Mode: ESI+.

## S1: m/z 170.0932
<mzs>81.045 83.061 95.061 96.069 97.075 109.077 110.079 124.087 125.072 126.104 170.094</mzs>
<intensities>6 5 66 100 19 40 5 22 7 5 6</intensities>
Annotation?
The ion is C7H12N3O2+. Class: Carboxylic acids and derivatives. Estimated probability 0.92. tR 14 s.
Fragment ions: 126.104: C6H12N3+ (CO2 lost); 125.072: C6H9N2O+ (CH3NO lost); 124.087: C6H10N3+ (CH2O2 lost); 109.077: C6H9N2+ (CH3NO2 lost); 97.075: C5H9N2+ (C2H3NO2 lost); 95.061: C5H7N2+ (C2H5NO2 lost); 83.061: C4H7N2+ (C3H5NO2 lost); 81.045: C4H5N2+ (C3H7NO2 lost)

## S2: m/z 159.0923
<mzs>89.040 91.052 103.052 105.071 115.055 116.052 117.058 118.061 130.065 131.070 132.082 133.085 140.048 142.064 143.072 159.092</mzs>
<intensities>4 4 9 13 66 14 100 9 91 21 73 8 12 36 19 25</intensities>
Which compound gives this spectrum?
The ion is C10H11N2+. Estimated probability 0.91. tR 72 s.
Fragment ions: 159.092: C10H11N2+ (precursor); 142.064: C10H8N+ (NH3 lost); 132.082: C9H10N+ (HCN lost); 130.065: C9H8N+ (CH3N lost); 115.055: C9H7+ (CH4N2 lost); 105.071: C8H9+ (C2H2N2 lost); 103.052: C8H7+ (C2H4N2 lost); 91.052: C7H7+ (C3H4N2 lost)

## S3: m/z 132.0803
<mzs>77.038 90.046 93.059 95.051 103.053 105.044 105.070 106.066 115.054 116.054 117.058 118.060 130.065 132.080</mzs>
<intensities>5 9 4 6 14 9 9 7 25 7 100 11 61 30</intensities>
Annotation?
The ion is C9H10N+. Estimated probability 1.00. Co-elutes with S2, which gives this ion as a fragment: possibly formed in the source. tR 74 s.
Fragment ions: 132.080: C9H10N+ (precursor); 115.054: C9H7+ (NH3 lost); 106.066: C7H8N+ (C2H2 lost); 105.070: C8H9+ (HCN lost); 103.053: C8H7+ (CH3N lost); 77.038: C6H5+ (C3H5N lost)

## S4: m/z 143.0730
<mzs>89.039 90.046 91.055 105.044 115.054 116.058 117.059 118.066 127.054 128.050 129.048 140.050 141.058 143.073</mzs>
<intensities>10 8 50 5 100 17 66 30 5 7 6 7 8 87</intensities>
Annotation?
No confident match or formula. tR 75 s.

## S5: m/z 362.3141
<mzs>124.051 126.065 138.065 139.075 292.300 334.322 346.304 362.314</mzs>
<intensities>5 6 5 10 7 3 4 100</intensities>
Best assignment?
No annotation. tR 445 s.

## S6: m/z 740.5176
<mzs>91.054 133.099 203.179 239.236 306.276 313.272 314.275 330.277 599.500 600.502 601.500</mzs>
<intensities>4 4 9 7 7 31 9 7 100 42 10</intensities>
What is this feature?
phosphatidylethanolamine; PE 36:4; C41H74NO8P; [M+H]+. Sum composition; the individual chains are not resolved. tR 505 s.
Fragment ions: 599.500: C39H67O4+ (C2H8NO4P lost); 330.277: C22H36NO+; 313.272: C19H37O3+; 306.276: C20H36NO+; 239.236: C16H31O+; 203.179: C15H23+; 133.099: C10H13+; 91.054: C7H7+

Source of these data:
Source given for the study: food metagenome
Mass spectrometer: maXis
Preparation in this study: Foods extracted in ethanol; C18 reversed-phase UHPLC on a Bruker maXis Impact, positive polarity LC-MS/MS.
Dose: 1x dilution
Extract: ethanol
Material: food
Method: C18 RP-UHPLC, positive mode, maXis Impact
Title: FOOD Project - Plate 1
Keywords: Global FoodOmics, plate_1, simple and complex
